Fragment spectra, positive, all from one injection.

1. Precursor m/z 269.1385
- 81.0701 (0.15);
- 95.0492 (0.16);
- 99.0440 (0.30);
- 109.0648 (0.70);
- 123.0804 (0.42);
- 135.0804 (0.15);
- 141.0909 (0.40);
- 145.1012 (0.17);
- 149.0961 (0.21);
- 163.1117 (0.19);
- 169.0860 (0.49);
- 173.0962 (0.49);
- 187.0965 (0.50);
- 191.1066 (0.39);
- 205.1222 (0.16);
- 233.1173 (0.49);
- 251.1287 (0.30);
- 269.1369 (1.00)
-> Composition C14H21O5+; not identified further. Estimated probability 0.99. Retention 4.0 min.
Annotated peaks: 81.0701: C6H9+ (C8H12O5 lost) | 95.0492: C6H7O+ (C8H14O4 lost) | 99.0440: C5H7O2+ (C9H14O3 lost) | 109.0648: C7H9O+ (C7H12O4 lost) | 141.0909: C8H13O2+ (C6H8O3 lost) | 145.1012: C11H13+ (C3H8O5 lost) | 163.1117: C11H15O+ (C3H6O4 lost) | 169.0860: C9H13O3+ (C5H8O2 lost) | 173.0962: C12H13O+ (C2H8O4 lost) | 187.0965: C9H15O4+ (C5H6O lost) | 191.1066: C12H15O2+ (C2H6O3 lost) | 205.1222: C13H17O2+ (CH2O2 + H2O lost) | 233.1173: C14H17O3+ (2 H2O lost) | 251.1287: C14H19O4+ (H2O lost) | 269.1369: C14H21O5+ precursor

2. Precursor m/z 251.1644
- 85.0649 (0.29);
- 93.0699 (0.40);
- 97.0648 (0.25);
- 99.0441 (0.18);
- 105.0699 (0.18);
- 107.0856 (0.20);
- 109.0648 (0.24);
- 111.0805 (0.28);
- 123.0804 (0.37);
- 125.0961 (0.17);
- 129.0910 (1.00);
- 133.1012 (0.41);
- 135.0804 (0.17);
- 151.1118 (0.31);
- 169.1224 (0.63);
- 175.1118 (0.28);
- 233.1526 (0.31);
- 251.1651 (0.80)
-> Composition C15H23O3+; not identified further. Estimated probability 1.00. Retention 4.0 min.
Annotated peaks: 85.0649: C5H9O+ (C10H14O2 lost) | 93.0699: C7H9+ (C8H14O3 lost) | 97.0648: C6H9O+ (C9H14O2 lost) | 99.0441: C5H7O2+ (C10H16O lost) | 105.0699: C8H9+ (C7H14O3 lost) | 107.0856: C8H11+ (C7H12O3 lost) | 109.0648: C7H9O+ (C8H14O2 lost) | 111.0805: C7H11O+ (C8H12O2 lost) | 125.0961: C8H13O+ (C7H10O2 lost) | 129.0910: C7H13O2+ (C8H10O lost) | 151.1118: C10H15O+ (C5H8O2 lost) | 169.1224: C10H17O2+ (C5H6O lost) | 175.1118: C12H15O+ (C3H8O2 lost) | 251.1651: C15H23O3+ precursor

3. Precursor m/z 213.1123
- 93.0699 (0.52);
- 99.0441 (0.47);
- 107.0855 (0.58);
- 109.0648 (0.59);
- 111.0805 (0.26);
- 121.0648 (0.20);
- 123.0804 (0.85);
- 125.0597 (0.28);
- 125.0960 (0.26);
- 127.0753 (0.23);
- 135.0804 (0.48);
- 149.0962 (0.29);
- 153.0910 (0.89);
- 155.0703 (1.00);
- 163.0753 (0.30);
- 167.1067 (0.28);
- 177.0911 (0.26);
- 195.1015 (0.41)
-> Composition C11H17O4+; not identified further. Estimated probability 1.00. Retention 4.0 min.
Annotated peaks: 93.0699: C7H9+ (C4H8O4 lost) | 99.0441: C5H7O2+ (C6H10O2 lost) | 107.0855: C8H11+ (C3H6O4 lost) | 109.0648: C7H9O+ (C4H8O3 lost) | 111.0805: C7H11O+ (C4H6O3 lost) | 121.0648: C8H9O+ (C3H8O3 lost) | 125.0597: C7H9O2+ (C4H8O2 lost) | 125.0960: C8H13O+ (C3H4O3 lost) | 127.0753: C7H11O2+ (C4H6O2 lost) | 153.0910: C9H13O2+ (C2H4O2 lost) | 155.0703: C8H11O3+ (C3H6O lost) | 163.0753: C10H11O2+ (CH6O2 lost) | 167.1067: C10H15O2+ (CH2O2 lost) | 177.0911: C11H13O2+ (2 H2O lost) | 195.1015: C11H15O3+ (H2O lost)

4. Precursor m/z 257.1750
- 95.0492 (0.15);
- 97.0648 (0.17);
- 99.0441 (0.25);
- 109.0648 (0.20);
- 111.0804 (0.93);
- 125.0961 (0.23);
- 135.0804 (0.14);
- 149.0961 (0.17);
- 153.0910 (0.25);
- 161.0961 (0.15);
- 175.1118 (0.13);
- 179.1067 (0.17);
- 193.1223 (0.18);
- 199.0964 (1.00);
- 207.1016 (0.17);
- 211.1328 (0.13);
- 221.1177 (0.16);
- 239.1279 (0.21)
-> Composition C14H25O4+; not identified further. Estimated probability 0.94. Retention 4.0 min.
Annotated peaks: 95.0492: C6H7O+ (C8H18O3 lost) | 97.0648: C6H9O+ (C8H16O3 lost) | 99.0441: C5H7O2+ (C9H18O2 lost) | 109.0648: C7H9O+ (C7H16O3 lost) | 111.0804: C7H11O+ (C7H14O3 lost) | 125.0961: C8H13O+ (C6H12O3 lost) | 153.0910: C9H13O2+ (C5H12O2 lost) | 161.0961: C11H13O+ (C3H12O3 lost) | 175.1118: C12H15O+ (C2H10O3 lost) | 179.1067: C11H15O2+ (C3H10O2 lost) | 193.1223: C12H17O2+ (C2H8O2 lost) | 199.0964: C10H15O4+ (C4H10 lost) | 211.1328: C12H19O3+ (C2H6O lost)

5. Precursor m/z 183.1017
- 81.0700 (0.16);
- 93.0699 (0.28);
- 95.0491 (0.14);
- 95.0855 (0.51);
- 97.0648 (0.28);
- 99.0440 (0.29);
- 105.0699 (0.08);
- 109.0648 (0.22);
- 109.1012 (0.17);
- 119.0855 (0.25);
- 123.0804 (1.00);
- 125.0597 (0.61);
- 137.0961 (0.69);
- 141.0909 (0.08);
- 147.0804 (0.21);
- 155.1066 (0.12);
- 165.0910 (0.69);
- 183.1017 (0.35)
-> Composition C10H15O3+; not identified further. Estimated probability 1.00. Retention 4.0 min.
Annotated peaks: 81.0700: C6H9+ (C4H6O3 lost) | 93.0699: C7H9+ (C3H6O3 lost) | 95.0491: C6H7O+ (C4H8O2 lost) | 95.0855: C7H11+ (C3H4O3 lost) | 97.0648: C6H9O+ (C4H6O2 lost) | 99.0440: C5H7O2+ (C5H8O lost) | 105.0699: C8H9+ (C2H6O3 lost) | 109.0648: C7H9O+ (C3H6O2 lost) | 109.1012: C8H13+ (C2H2O3 lost) | 119.0855: C9H11+ (CH2O2 + H2O lost) | 125.0597: C7H9O2+ (C3H6O lost) | 137.0961: C9H13O+ (CH2O2 lost) | 141.0909: C8H13O2+ (C2H2O lost) | 147.0804: C10H11O+ (2 H2O lost) | 155.1066: C9H15O2+ (CO lost) | 165.0910: C10H13O2+ (H2O lost) | 183.1017: C10H15O3+ precursor

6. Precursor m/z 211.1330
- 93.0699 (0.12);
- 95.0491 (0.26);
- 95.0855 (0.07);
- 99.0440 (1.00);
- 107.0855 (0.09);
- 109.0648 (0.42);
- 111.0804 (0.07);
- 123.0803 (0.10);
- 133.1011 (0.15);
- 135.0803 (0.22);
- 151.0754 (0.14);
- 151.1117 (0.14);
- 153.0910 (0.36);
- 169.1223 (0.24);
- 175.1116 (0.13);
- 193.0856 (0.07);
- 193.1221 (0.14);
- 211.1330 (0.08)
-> Composition C12H19O3+; not identified further. Estimated probability 1.00. Retention 4.0 min.
Annotated peaks: 93.0699: C7H9+ (C5H10O3 lost) | 95.0491: C6H7O+ (C6H12O2 lost) | 95.0855: C7H11+ (C5H8O3 lost) | 99.0440: C5H7O2+ (C7H12O lost) | 107.0855: C8H11+ (C4H8O3 lost) | 109.0648: C7H9O+ (C5H10O2 lost) | 111.0804: C7H11O+ (C5H8O2 lost) | 151.0754: C9H11O2+ (C3H8O lost) | 151.1117: C10H15O+ (C2H4O2 lost) | 153.0910: C9H13O2+ (C3H6O lost) | 169.1223: C10H17O2+ (C2H2O lost) | 175.1116: C12H15O+ (2 H2O lost) | 193.1221: C12H17O2+ (H2O lost) | 211.1330: C12H19O3+ precursor

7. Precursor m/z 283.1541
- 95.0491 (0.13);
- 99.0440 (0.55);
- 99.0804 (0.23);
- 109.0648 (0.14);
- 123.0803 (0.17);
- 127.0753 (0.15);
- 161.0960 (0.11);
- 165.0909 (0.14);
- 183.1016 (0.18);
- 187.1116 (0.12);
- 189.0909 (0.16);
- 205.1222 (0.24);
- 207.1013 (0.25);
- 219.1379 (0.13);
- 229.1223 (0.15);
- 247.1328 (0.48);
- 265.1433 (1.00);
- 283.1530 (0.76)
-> Composition C15H23O5+; not identified further. Another ion of the same compound would help confirm this. Estimated probability 0.98. Retention 4.1 min.
Annotated peaks: 95.0491: C6H7O+ (C9H16O4 lost) | 99.0440: C5H7O2+ (C10H16O3 lost) | 99.0804: C6H11O+ (C9H12O4 lost) | 109.0648: C7H9O+ (C8H14O4 lost) | 127.0753: C7H11O2+ (C8H12O3 lost) | 161.0960: C11H13O+ (C4H10O4 lost) | 165.0909: C10H13O2+ (C5H10O3 lost) | 183.1016: C10H15O3+ (C5H8O2 lost) | 187.1116: C13H15O+ (C2H8O4 lost) | 189.0909: C12H13O2+ (C3H10O3 lost) | 205.1222: C13H17O2+ (C2H6O3 lost) | 207.1013: C12H15O3+ (C3H8O2 lost) | 219.1379: C14H19O2+ (CH2O2 + H2O lost) | 229.1223: C15H17O2+ (3 H2O lost) | 247.1328: C15H19O3+ (2 H2O lost) | 265.1433: C15H21O4+ (H2O lost) | 283.1530: C15H23O5+ precursor

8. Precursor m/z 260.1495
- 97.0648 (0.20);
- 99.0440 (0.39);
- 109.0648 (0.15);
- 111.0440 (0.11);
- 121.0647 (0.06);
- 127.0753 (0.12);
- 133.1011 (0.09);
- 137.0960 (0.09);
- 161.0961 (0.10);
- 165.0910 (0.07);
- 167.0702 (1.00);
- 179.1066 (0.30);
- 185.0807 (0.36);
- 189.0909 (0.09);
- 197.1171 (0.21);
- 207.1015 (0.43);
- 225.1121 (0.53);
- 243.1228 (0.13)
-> Composition C12H22NO5+; not identified further. Estimated probability 1.00. Retention 4.1 min.
Annotated peaks: 97.0648: C6H9O+ (C6H13NO4 lost) | 99.0440: C5H7O2+ (C7H15NO3 lost) | 109.0648: C7H9O+ (C5H13NO4 lost) | 111.0440: C6H7O2+ (C6H15NO3 lost) | 121.0647: C8H9O+ (C4H13NO4 lost) | 127.0753: C7H11O2+ (C5H11NO3 lost) | 137.0960: C9H13O+ (C3H9NO4 lost) | 161.0961: C11H13O+ (CH9NO4 lost) | 165.0910: C10H13O2+ (C2H9NO3 lost) | 167.0702: C9H11O3+ (C3H11NO2 lost) | 179.1066: C11H15O2+ (CH7NO3 lost) | 185.0807: C9H13O4+ (C3H9NO lost) | 189.0909: C12H13O2+ (H9NO3 lost) | 197.1171: C11H17O3+ (CH5NO2 lost) | 207.1015: C12H15O3+ (2 H2O + NH3 lost) | 225.1121: C12H17O4+ (H2O + NH3 lost) | 243.1228: C12H19O5+ (NH3 lost)

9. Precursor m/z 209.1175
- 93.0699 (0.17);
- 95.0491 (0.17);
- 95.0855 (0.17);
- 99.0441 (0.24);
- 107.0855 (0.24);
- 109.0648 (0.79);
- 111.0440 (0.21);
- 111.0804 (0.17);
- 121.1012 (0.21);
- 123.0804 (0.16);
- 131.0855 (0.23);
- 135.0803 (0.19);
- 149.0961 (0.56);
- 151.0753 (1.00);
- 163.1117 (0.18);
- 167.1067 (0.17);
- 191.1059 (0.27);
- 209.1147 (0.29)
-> Composition C12H17O3+; not identified further. Estimated probability 1.00. Retention 4.1 min.
Annotated peaks: 93.0699: C7H9+ (C5H8O3 lost) | 95.0491: C6H7O+ (C6H10O2 lost) | 95.0855: C7H11+ (C5H6O3 lost) | 99.0441: C5H7O2+ (C7H10O lost) | 107.0855: C8H11+ (C4H6O3 lost) | 109.0648: C7H9O+ (C5H8O2 lost) | 111.0440: C6H7O2+ (C6H10O lost) | 111.0804: C7H11O+ (C5H6O2 lost) | 131.0855: C10H11+ (C2H6O3 lost) | 151.0753: C9H11O2+ (C3H6O lost) | 163.1117: C11H15O+ (CH2O2 lost) | 167.1067: C10H15O2+ (C2H2O lost) | 191.1059: C12H15O2+ (H2O lost)

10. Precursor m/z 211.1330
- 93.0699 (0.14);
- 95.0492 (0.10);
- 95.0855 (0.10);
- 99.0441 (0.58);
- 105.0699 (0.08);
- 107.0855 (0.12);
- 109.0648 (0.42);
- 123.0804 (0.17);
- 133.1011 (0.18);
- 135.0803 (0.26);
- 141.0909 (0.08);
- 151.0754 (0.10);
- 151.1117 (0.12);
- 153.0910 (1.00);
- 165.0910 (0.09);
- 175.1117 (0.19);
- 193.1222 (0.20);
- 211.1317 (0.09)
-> Composition C12H19O3+; not identified further. Estimated probability 1.00. Retention 4.1 min.
Annotated peaks: 93.0699: C7H9+ (C5H10O3 lost) | 95.0492: C6H7O+ (C6H12O2 lost) | 95.0855: C7H11+ (C5H8O3 lost) | 99.0441: C5H7O2+ (C7H12O lost) | 105.0699: C8H9+ (C4H10O3 lost) | 107.0855: C8H11+ (C4H8O3 lost) | 109.0648: C7H9O+ (C5H10O2 lost) | 141.0909: C8H13O2+ (C4H6O lost) | 151.0754: C9H11O2+ (C3H8O lost) | 151.1117: C10H15O+ (C2H4O2 lost) | 153.0910: C9H13O2+ (C3H6O lost) | 165.0910: C10H13O2+ (C2H6O lost) | 175.1117: C12H15O+ (2 H2O lost) | 193.1222: C12H17O2+ (H2O lost) | 211.1317: C12H19O3+ precursor

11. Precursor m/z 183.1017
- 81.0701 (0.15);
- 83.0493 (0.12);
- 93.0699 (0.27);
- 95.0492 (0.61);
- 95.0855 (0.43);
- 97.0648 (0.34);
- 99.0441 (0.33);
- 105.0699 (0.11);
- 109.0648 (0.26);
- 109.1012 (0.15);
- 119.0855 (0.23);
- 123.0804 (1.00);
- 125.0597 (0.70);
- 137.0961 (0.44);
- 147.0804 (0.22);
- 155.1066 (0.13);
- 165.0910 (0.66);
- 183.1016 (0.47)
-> Composition C10H15O3+; not identified further. Estimated probability 1.00. Retention 4.1 min.
Annotated peaks: 81.0701: C6H9+ (C4H6O3 lost) | 83.0493: C5H7O+ (C5H8O2 lost) | 93.0699: C7H9+ (C3H6O3 lost) | 95.0492: C6H7O+ (C4H8O2 lost) | 95.0855: C7H11+ (C3H4O3 lost) | 97.0648: C6H9O+ (C4H6O2 lost) | 99.0441: C5H7O2+ (C5H8O lost) | 105.0699: C8H9+ (C2H6O3 lost) | 109.0648: C7H9O+ (C3H6O2 lost) | 109.1012: C8H13+ (C2H2O3 lost) | 119.0855: C9H11+ (CH2O2 + H2O lost) | 125.0597: C7H9O2+ (C3H6O lost) | 137.0961: C9H13O+ (CH2O2 lost) | 147.0804: C10H11O+ (2 H2O lost) | 155.1066: C9H15O2+ (CO lost) | 165.0910: C10H13O2+ (H2O lost) | 183.1016: C10H15O3+ precursor

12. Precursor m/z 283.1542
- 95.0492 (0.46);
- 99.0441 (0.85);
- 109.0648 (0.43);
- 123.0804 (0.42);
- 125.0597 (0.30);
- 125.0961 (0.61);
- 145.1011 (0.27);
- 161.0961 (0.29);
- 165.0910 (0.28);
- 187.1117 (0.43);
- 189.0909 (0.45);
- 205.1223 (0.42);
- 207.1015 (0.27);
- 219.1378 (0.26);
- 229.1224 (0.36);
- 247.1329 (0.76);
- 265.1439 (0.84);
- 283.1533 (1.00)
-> Composition C15H23O5+; not identified further. Estimated probability 1.00. Retention 4.2 min.
Annotated peaks: 95.0492: C6H7O+ (C9H16O4 lost) | 99.0441: C5H7O2+ (C10H16O3 lost) | 109.0648: C7H9O+ (C8H14O4 lost) | 125.0597: C7H9O2+ (C8H14O3 lost) | 125.0961: C8H13O+ (C7H10O4 lost) | 145.1011: C11H13+ (C4H10O5 lost) | 161.0961: C11H13O+ (C4H10O4 lost) | 165.0910: C10H13O2+ (C5H10O3 lost) | 187.1117: C13H15O+ (C2H8O4 lost) | 189.0909: C12H13O2+ (C3H10O3 lost) | 205.1223: C13H17O2+ (C2H6O3 lost) | 207.1015: C12H15O3+ (C3H8O2 lost) | 219.1378: C14H19O2+ (CH2O2 + H2O lost) | 229.1224: C15H17O2+ (3 H2O lost) | 247.1329: C15H19O3+ (2 H2O lost) | 265.1439: C15H21O4+ (H2O lost) | 283.1533: C15H23O5+ precursor

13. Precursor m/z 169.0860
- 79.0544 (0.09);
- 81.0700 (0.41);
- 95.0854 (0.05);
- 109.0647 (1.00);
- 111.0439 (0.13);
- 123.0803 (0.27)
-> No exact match. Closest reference: Vanylglycol, COc1cc(C(O)CO)ccc1O ([M+H-H2O]+ 167.0703), shifted by +2.0157 (+H2). That gives C9H13O3+. The formula is firmer than the structure. Retention 4.2 min.
Annotated peaks: 79.0544: C6H7+ (C3H6O3 lost) | 81.0700: C6H9+ (C3H4O3 lost) | 109.0647: C7H9O+ (C2H4O2 lost) | 111.0439: C6H7O2+ (C3H6O lost)

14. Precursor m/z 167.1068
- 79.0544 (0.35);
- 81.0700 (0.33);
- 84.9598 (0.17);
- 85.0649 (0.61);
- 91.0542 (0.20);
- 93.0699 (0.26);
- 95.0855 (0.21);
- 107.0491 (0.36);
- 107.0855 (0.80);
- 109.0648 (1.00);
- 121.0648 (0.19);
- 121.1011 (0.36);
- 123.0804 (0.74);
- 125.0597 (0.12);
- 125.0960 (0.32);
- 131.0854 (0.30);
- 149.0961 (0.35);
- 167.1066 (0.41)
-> Composition C10H15O2+; not identified further. Estimated probability 1.00. Retention 4.2 min.
Annotated peaks: 79.0544: C6H7+ (C4H8O2 lost) | 81.0700: C6H9+ (C4H6O2 lost) | 85.0649: C5H9O+ (C5H6O lost) | 91.0542: C7H7+ (C3H8O2 lost) | 93.0699: C7H9+ (C3H6O2 lost) | 95.0855: C7H11+ (C3H4O2 lost) | 107.0491: C7H7O+ (C3H8O lost) | 107.0855: C8H11+ (C2H4O2 lost) | 109.0648: C7H9O+ (C3H6O lost) | 121.0648: C8H9O+ (C2H6O lost) | 125.0597: C7H9O2+ (C3H6 lost) | 125.0960: C8H13O+ (C2H2O lost) | 131.0854: C10H11+ (2 H2O lost) | 167.1066: C10H15O2+ precursor

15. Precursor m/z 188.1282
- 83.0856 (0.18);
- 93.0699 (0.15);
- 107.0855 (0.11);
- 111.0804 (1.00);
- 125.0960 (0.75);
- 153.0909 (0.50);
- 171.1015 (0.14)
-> Composition C9H18NO3+; not identified further. Class: Lactones. Estimated probability 1.00. Retention 4.2 min.
Annotated peaks: 83.0856: C6H11+ (C3H7NO3 lost) | 93.0699: C7H9+ (C2H9NO3 lost) | 107.0855: C8H11+ (CH7NO3 lost) | 111.0804: C7H11O+ (C2H7NO2 lost) | 125.0960: C8H13O+ (CH5NO2 lost) | 153.0909: C9H13O2+ (H2O + NH3 lost) | 171.1015: C9H15O3+ (NH3 lost)

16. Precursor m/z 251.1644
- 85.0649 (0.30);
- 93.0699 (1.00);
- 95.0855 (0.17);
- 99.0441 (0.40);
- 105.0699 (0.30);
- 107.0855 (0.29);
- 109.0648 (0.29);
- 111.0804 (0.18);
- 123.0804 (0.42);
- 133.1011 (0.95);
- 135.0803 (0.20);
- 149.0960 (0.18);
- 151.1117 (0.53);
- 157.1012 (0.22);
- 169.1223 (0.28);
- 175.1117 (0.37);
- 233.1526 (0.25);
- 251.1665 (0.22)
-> Composition C15H23O3+; not identified further. Estimated probability 1.00. Retention 4.2 min.
Annotated peaks: 85.0649: C5H9O+ (C10H14O2 lost) | 93.0699: C7H9+ (C8H14O3 lost) | 95.0855: C7H11+ (C8H12O3 lost) | 99.0441: C5H7O2+ (C10H16O lost) | 105.0699: C8H9+ (C7H14O3 lost) | 107.0855: C8H11+ (C7H12O3 lost) | 109.0648: C7H9O+ (C8H14O2 lost) | 111.0804: C7H11O+ (C8H12O2 lost) | 151.1117: C10H15O+ (C5H8O2 lost) | 157.1012: C12H13+ (C3H10O3 lost) | 169.1223: C10H17O2+ (C5H6O lost) | 175.1117: C12H15O+ (C3H8O2 lost) | 251.1665: C15H23O3+ precursor

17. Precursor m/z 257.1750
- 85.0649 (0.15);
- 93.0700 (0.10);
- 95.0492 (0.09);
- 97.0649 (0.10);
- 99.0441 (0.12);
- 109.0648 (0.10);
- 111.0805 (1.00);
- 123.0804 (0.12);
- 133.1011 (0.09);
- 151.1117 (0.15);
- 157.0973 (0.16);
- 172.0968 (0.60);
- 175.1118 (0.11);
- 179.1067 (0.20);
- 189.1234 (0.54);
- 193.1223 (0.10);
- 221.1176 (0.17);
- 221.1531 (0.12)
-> Composition C14H25O4+; not identified further. Another ion of the same compound would help confirm this. Estimated probability 0.97. Retention 4.2 min.
Annotated peaks: 85.0649: C5H9O+ (C9H16O3 lost) | 93.0700: C7H9+ (C7H16O4 lost) | 95.0492: C6H7O+ (C8H18O3 lost) | 97.0649: C6H9O+ (C8H16O3 lost) | 99.0441: C5H7O2+ (C9H18O2 lost) | 109.0648: C7H9O+ (C7H16O3 lost) | 111.0805: C7H11O+ (C7H14O3 lost) | 151.1117: C10H15O+ (C4H10O3 lost) | 175.1118: C12H15O+ (C2H10O3 lost) | 179.1067: C11H15O2+ (C3H10O2 lost) | 193.1223: C12H17O2+ (C2H8O2 lost) | 221.1531: C14H21O2+ (2 H2O lost)

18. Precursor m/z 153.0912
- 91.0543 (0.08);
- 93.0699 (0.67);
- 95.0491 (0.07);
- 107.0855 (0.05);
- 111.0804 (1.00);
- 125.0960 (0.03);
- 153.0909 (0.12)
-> Composition C9H13O2+; not identified further. Estimated probability 1.00. Retention 4.2 min.
Annotated peaks: 91.0543: C7H7+ (C2H6O2 lost) | 93.0699: C7H9+ (C2H4O2 lost) | 95.0491: C6H7O+ (C3H6O lost) | 107.0855: C8H11+ (CH2O2 lost) | 111.0804: C7H11O+ (C2H2O lost) | 153.0909: C9H13O2+ precursor

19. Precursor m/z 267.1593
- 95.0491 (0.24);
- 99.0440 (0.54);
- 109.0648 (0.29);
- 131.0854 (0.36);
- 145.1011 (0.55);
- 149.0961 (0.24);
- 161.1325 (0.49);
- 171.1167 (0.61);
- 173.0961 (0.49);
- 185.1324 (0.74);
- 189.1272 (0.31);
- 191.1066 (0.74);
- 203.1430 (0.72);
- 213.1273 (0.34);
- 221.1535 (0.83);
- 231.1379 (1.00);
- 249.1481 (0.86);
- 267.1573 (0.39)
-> Composition C15H23O4+; not identified further. Estimated probability 1.00. Retention 4.2 min.
Annotated peaks: 95.0491: C6H7O+ (C9H16O3 lost) | 99.0440: C5H7O2+ (C10H16O2 lost) | 109.0648: C7H9O+ (C8H14O3 lost) | 131.0854: C10H11+ (C5H12O4 lost) | 145.1011: C11H13+ (C4H10O4 lost) | 161.1325: C12H17+ (C3H6O4 lost) | 171.1167: C13H15+ (C2H8O4 lost) | 173.0961: C12H13O+ (C3H10O3 lost) | 185.1324: C14H17+ (CH6O4 lost) | 189.1272: C13H17O+ (C2H6O3 lost) | 191.1066: C12H15O2+ (C3H8O2 lost) | 203.1430: C14H19O+ (CH2O2 + H2O lost) | 213.1273: C15H17O+ (3 H2O lost) | 221.1535: C14H21O2+ (CH2O2 lost) | 231.1379: C15H19O2+ (2 H2O lost) | 249.1481: C15H21O3+ (H2O lost) | 267.1573: C15H23O4+ precursor

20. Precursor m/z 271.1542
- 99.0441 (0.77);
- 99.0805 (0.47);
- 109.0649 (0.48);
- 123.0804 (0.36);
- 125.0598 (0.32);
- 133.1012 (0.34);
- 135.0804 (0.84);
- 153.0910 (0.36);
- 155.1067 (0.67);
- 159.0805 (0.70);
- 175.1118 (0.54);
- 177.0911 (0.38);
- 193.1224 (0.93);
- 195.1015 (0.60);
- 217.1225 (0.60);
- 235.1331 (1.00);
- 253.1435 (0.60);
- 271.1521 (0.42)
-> Composition C14H23O5+; not identified further. Estimated probability 0.97. Retention 4.2 min.
Annotated peaks: 99.0441: C5H7O2+ (C9H16O3 lost) | 99.0805: C6H11O+ (C8H12O4 lost) | 109.0649: C7H9O+ (C7H14O4 lost) | 125.0598: C7H9O2+ (C7H14O3 lost) | 153.0910: C9H13O2+ (C5H10O3 lost) | 155.1067: C9H15O2+ (C5H8O3 lost) | 159.0805: C11H11O+ (C3H12O4 lost) | 175.1118: C12H15O+ (C2H8O4 lost) | 177.0911: C11H13O2+ (C3H10O3 lost) | 193.1224: C12H17O2+ (C2H6O3 lost) | 195.1015: C11H15O3+ (C3H8O2 lost) | 217.1225: C14H17O2+ (3 H2O lost) | 235.1331: C14H19O3+ (2 H2O lost) | 253.1435: C14H21O4+ (H2O lost) | 271.1521: C14H23O5+ precursor

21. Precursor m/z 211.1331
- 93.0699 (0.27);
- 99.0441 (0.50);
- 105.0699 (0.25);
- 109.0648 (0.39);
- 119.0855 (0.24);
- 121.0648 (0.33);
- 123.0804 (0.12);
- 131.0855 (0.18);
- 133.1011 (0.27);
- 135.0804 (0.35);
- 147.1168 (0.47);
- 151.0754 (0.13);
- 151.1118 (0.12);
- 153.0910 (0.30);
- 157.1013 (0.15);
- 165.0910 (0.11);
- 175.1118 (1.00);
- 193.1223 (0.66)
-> Composition C12H19O3+; not identified further. Estimated probability 1.00. Retention 4.2 min.
Annotated peaks: 93.0699: C7H9+ (C5H10O3 lost) | 99.0441: C5H7O2+ (C7H12O lost) | 105.0699: C8H9+ (C4H10O3 lost) | 109.0648: C7H9O+ (C5H10O2 lost) | 119.0855: C9H11+ (C3H8O3 lost) | 121.0648: C8H9O+ (C4H10O2 lost) | 131.0855: C10H11+ (C2H8O3 lost) | 147.1168: C11H15+ (CH2O2 + H2O lost) | 151.0754: C9H11O2+ (C3H8O lost) | 151.1118: C10H15O+ (C2H4O2 lost) | 153.0910: C9H13O2+ (C3H6O lost) | 157.1013: C12H13+ (3 H2O lost) | 165.0910: C10H13O2+ (C2H6O lost) | 175.1118: C12H15O+ (2 H2O lost) | 193.1223: C12H17O2+ (H2O lost)

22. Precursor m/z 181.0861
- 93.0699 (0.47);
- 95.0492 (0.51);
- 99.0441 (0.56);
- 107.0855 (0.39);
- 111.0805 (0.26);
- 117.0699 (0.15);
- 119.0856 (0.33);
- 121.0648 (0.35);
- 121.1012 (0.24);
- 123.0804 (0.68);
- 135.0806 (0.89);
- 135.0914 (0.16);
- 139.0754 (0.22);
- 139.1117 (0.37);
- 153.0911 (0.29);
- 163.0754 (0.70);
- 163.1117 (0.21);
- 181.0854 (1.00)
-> Composition C10H13O3+; not identified further. Estimated probability 1.00. Retention 4.2 min.
Annotated peaks: 93.0699: C7H9+ (C3H4O3 lost) | 95.0492: C6H7O+ (C4H6O2 lost) | 99.0441: C5H7O2+ (C5H6O lost) | 107.0855: C8H11+ (C2H2O3 lost) | 111.0805: C7H11O+ (C3H2O2 lost) | 117.0699: C9H9+ (CH2O2 + H2O lost) | 119.0856: C9H11+ (CH2O3 lost) | 121.0648: C8H9O+ (C2H4O2 lost) | 139.0754: C8H11O2+ (C2H2O lost) | 153.0911: C9H13O2+ (CO lost) | 163.0754: C10H11O2+ (H2O lost) | 181.0854: C10H13O3+ precursor

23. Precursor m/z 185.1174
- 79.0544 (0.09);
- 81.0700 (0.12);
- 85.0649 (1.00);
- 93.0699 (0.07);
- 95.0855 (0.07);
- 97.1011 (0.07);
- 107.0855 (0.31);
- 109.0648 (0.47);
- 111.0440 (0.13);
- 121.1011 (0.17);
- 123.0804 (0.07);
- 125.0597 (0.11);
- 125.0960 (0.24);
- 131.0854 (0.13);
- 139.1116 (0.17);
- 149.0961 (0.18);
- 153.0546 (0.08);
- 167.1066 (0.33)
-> Ion C10H17O3+, likely [M+H]+ of C10H16O3; structure open. Estimated probability 0.90. Retention 4.2 min.
Possible structures for C10H16O3 [M+H]+ (probability): 3-isopropenyl-6-oxoheptanoic acid, C=C(C)C(CCC(C)=O)CC(=O)O: 14% | not listed: 86%
Annotated peaks: 79.0544: C6H7+ (C4H10O3 lost) | 81.0700: C6H9+ (C4H8O3 lost) | 85.0649: C5H9O+ (C5H8O2 lost) | 93.0699: C7H9+ (C3H8O3 lost) | 95.0855: C7H11+ (C3H6O3 lost) | 97.1011: C7H13+ (C3H4O3 lost) | 107.0855: C8H11+ (C2H6O3 lost) | 109.0648: C7H9O+ (C3H8O2 lost) | 111.0440: C6H7O2+ (C4H10O lost) | 125.0597: C7H9O2+ (C3H8O lost) | 125.0960: C8H13O+ (C2H4O2 lost) | 131.0854: C10H11+ (3 H2O lost) | 139.1116: C9H15O+ (CH2O2 lost) | 167.1066: C10H15O2+ (H2O lost)

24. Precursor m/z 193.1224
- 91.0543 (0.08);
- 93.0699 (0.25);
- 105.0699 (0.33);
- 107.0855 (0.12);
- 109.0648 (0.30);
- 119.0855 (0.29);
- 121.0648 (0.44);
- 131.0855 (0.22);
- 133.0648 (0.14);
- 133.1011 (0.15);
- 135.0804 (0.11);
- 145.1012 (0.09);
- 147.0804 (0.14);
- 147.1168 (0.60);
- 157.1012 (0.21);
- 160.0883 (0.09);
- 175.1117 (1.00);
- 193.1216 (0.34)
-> Composition C12H17O2+; not identified further. Estimated probability 1.00. May be an in-source fragment of scan 20. Retention 4.3 min.
Annotated peaks: 91.0543: C7H7+ (C5H10O2 lost) | 93.0699: C7H9+ (C5H8O2 lost) | 105.0699: C8H9+ (C4H8O2 lost) | 107.0855: C8H11+ (C4H6O2 lost) | 109.0648: C7H9O+ (C5H8O lost) | 119.0855: C9H11+ (C3H6O2 lost) | 121.0648: C8H9O+ (C4H8O lost) | 131.0855: C10H11+ (C2H6O2 lost) | 133.0648: C9H9O+ (C3H8O lost) | 145.1012: C11H13+ (CH4O2 lost) | 147.0804: C10H11O+ (C2H6O lost) | 147.1168: C11H15+ (CH2O2 lost) | 157.1012: C12H13+ (2 H2O lost) | 175.1117: C12H15O+ (H2O lost) | 193.1216: C12H17O2+ precursor

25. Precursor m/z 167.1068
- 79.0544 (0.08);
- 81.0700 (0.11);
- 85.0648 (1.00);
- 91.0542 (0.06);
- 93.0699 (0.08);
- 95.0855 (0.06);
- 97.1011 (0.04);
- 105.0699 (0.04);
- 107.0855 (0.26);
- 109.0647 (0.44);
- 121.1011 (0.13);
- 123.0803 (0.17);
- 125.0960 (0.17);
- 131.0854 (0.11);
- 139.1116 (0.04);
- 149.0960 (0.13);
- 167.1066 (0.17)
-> Composition C10H15O2+; not identified further. Estimated probability 1.00. Retention 4.3 min.
Annotated peaks: 79.0544: C6H7+ (C4H8O2 lost) | 81.0700: C6H9+ (C4H6O2 lost) | 85.0648: C5H9O+ (C5H6O lost) | 91.0542: C7H7+ (C3H8O2 lost) | 93.0699: C7H9+ (C3H6O2 lost) | 95.0855: C7H11+ (C3H4O2 lost) | 107.0855: C8H11+ (C2H4O2 lost) | 109.0647: C7H9O+ (C3H6O lost) | 125.0960: C8H13O+ (C2H2O lost) | 131.0854: C10H11+ (2 H2O lost) | 167.1066: C10H15O2+ precursor

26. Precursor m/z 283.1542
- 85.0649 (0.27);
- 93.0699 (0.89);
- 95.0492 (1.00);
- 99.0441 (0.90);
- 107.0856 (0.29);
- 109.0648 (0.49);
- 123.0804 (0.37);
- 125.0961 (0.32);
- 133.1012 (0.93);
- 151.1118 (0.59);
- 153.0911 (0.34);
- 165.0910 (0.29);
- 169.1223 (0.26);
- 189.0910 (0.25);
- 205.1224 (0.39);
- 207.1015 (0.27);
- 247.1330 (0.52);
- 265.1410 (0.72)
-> Unassigned. Retention 4.3 min.

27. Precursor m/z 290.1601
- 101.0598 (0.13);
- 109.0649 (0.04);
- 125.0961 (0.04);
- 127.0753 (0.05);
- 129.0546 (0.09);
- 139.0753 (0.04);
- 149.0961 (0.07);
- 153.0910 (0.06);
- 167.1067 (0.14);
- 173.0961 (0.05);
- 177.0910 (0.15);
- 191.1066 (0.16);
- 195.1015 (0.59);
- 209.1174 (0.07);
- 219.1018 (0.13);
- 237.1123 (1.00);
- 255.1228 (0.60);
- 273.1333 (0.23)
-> Ion C13H24NO6+, likely [M+NH4]+ of C13H20O6; structure open. Estimated probability 0.99. Retention 4.3 min.
Annotated peaks: 101.0598: C5H9O2+ (C8H15NO4 lost) | 109.0649: C7H9O+ (C6H15NO5 lost) | 125.0961: C8H13O+ (C5H11NO5 lost) | 127.0753: C7H11O2+ (C6H13NO4 lost) | 129.0546: C6H9O3+ (C7H15NO3 lost) | 139.0753: C8H11O2+ (C5H13NO4 lost) | 153.0910: C9H13O2+ (C4H11NO4 lost) | 167.1067: C10H15O2+ (C3H9NO4 lost) | 173.0961: C12H13O+ (CH11NO5 lost) | 177.0910: C11H13O2+ (C2H11NO4 lost) | 191.1066: C12H15O2+ (CH9NO4 lost) | 195.1015: C11H15O3+ (C2H9NO3 lost) | 209.1174: C12H17O3+ (CH7NO3 lost) | 219.1018: C13H15O3+ (H9NO3 lost) | 237.1123: C13H17O4+ (2 H2O + NH3 lost) | 255.1228: C13H19O5+ (H2O + NH3 lost) | 273.1333: C13H21O6+ (NH3 lost)

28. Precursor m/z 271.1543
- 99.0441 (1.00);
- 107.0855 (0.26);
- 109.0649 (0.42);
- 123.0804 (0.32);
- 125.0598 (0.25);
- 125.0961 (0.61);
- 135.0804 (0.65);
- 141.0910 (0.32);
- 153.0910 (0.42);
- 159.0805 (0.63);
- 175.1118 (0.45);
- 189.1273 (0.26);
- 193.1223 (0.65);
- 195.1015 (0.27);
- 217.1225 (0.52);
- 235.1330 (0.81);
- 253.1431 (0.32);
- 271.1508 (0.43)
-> Composition C14H23O5+; not identified further. Estimated probability 1.00. Retention 4.3 min.
Annotated peaks: 99.0441: C5H7O2+ (C9H16O3 lost) | 107.0855: C8H11+ (C6H12O5 lost) | 109.0649: C7H9O+ (C7H14O4 lost) | 125.0598: C7H9O2+ (C7H14O3 lost) | 125.0961: C8H13O+ (C6H10O4 lost) | 141.0910: C8H13O2+ (C6H10O3 lost) | 153.0910: C9H13O2+ (C5H10O3 lost) | 159.0805: C11H11O+ (C3H12O4 lost) | 175.1118: C12H15O+ (C2H8O4 lost) | 189.1273: C13H17O+ (CH6O4 lost) | 193.1223: C12H17O2+ (C2H6O3 lost) | 195.1015: C11H15O3+ (C3H8O2 lost) | 217.1225: C14H17O2+ (3 H2O lost) | 235.1330: C14H19O3+ (2 H2O lost) | 253.1431: C14H21O4+ (H2O lost)

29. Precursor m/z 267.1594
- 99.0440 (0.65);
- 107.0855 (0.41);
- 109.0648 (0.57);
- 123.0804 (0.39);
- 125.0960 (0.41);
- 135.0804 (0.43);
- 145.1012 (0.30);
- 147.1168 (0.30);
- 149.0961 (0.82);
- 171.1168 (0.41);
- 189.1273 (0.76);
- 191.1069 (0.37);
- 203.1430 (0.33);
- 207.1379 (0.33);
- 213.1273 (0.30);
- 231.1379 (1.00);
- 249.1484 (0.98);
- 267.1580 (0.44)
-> Composition C15H23O4+; not identified further. Estimated probability 1.00. Retention 4.3 min.
Annotated peaks: 99.0440: C5H7O2+ (C10H16O2 lost) | 107.0855: C8H11+ (C7H12O4 lost) | 109.0648: C7H9O+ (C8H14O3 lost) | 125.0960: C8H13O+ (C7H10O3 lost) | 145.1012: C11H13+ (C4H10O4 lost) | 147.1168: C11H15+ (C4H8O4 lost) | 171.1168: C13H15+ (C2H8O4 lost) | 189.1273: C13H17O+ (C2H6O3 lost) | 191.1069: C12H15O2+ (C3H8O2 lost) | 203.1430: C14H19O+ (CH2O2 + H2O lost) | 207.1379: C13H19O2+ (C2H4O2 lost) | 213.1273: C15H17O+ (3 H2O lost) | 231.1379: C15H19O2+ (2 H2O lost) | 249.1484: C15H21O3+ (H2O lost) | 267.1580: C15H23O4+ precursor

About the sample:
Source given for the study: environmental samples
Instrument: Q Exactive
Preparation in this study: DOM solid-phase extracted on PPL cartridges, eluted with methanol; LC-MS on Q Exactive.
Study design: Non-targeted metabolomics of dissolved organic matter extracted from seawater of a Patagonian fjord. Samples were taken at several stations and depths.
Extract: PPL solid-phase extraction, methanol
Setting: water depth 2 m
Material: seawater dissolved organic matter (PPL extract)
Dataset: DOM - Patagonia Fjord
